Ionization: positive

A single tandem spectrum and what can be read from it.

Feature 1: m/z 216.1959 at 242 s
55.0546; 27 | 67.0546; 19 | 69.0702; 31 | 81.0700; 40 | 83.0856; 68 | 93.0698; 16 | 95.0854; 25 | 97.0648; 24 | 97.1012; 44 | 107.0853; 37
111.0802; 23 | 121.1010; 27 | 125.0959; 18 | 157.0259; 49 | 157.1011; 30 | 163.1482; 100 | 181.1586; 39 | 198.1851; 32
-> The ion is C12H26NO2+. Estimated probability 1.00.
Peaks: 198.1851: C12H24NO+ (H2O lost); 181.1586: C12H21O+ (H2O + NH3 lost); 163.1482: C12H19+ (2 H2O + NH3 lost); 121.1010: C9H13+ (C3H13NO2 lost); 111.0802: C7H11O+; 107.0853: C8H11+; 97.1012: C7H13+; 97.0648: C6H9O+; 95.0854: C7H11+; 93.0698: C7H9+; 83.0856: C6H11+; 81.0700: C6H9+; 69.0702: C5H9+; 67.0546: C5H7+; 55.0546: C4H7+
